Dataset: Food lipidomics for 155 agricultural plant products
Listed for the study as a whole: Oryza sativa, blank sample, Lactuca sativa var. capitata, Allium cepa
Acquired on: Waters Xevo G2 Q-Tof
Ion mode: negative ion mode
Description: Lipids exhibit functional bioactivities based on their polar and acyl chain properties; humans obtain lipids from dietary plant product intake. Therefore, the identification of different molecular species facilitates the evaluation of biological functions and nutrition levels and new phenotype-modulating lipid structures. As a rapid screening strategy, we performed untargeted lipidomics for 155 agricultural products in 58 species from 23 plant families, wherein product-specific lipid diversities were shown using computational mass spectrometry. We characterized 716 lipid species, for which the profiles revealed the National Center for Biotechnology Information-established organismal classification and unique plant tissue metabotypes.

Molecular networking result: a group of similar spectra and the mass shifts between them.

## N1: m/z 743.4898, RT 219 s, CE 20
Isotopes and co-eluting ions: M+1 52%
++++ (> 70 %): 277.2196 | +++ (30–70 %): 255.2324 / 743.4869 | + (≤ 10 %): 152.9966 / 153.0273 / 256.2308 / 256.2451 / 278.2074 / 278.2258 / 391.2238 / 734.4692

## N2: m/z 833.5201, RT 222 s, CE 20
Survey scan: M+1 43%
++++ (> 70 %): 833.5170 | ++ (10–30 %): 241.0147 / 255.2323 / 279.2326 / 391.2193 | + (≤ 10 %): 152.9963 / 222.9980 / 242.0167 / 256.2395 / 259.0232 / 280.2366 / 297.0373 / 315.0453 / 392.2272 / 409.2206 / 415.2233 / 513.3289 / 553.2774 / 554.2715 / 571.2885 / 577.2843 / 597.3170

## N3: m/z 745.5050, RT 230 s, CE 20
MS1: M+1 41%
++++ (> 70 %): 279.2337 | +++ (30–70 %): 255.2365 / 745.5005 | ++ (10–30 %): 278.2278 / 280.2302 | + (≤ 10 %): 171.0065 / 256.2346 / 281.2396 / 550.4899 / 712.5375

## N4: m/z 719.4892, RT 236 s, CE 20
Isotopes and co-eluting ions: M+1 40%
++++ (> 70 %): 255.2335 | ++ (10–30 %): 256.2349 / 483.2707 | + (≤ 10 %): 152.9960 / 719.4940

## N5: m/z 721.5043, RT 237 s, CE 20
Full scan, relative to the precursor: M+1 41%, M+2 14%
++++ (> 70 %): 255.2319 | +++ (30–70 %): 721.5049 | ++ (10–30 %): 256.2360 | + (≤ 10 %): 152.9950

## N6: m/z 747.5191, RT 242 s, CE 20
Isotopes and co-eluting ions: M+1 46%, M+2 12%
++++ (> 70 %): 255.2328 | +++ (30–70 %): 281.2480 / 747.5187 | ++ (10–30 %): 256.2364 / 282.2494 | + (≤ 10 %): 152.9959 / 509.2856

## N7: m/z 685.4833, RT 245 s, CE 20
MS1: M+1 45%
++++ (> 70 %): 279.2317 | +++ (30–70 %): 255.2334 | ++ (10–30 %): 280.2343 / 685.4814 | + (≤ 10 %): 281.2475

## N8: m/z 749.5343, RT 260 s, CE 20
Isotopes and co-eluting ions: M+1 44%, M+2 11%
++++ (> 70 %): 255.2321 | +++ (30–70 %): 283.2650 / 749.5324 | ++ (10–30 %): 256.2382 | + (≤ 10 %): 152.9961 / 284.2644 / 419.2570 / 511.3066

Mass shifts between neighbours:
N3 vs N1: delta m/z 2.0152, +H2
N3 vs N7: delta m/z 60.0217, +C2H4O2
N6 vs N3: delta m/z 2.0141, +H2
N8 vs N3: delta m/z 4.0293, +H4
N3 vs N5: delta m/z 24.0007, +C2
N2 vs N3: delta m/z 88.0151, +C3H4O3
N5 vs N4: delta m/z 2.0151, +H2

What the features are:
N1: Fragments are those of a phosphatidylglycerol (or its isomer BMP). Mass fits PG 16:0_18:3, C40H73O10P, as [M-H]-. Double-bond positions are not determined.
N3: Ion C40H74O10P-, likely [M-H]- of C40H75O10P; structure open.
N7: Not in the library, but it fragments like *OCC(COP(=O)(O)OC)O* with * = 2 chains, 34:3 in total offset by +2.0157 = +H2. So [M-H]- of C38H71O8P. Most simply two more hydrogens (a reduced form), position undetermined.
N6: [M-H]- of PG 16:0_18:1, C40H77O10P (rule-based lipid annotation).
N8: Fragments are those of a phosphatidylglycerol (or its isomer BMP). Mass fits PG 16:0_18:0, C40H79O10P, as [M-H]-.
N5: PG 16:0_16:0, C38H75O10P, [M-H]-; phosphatidylglycerol (or its isomer BMP) by its class-specific fragments.
N2: Ion formula C43H78O13P-; adduct and structure open.
N4: Ion C38H72O10P-, likely [M-H]- of C38H73O10P; structure open.
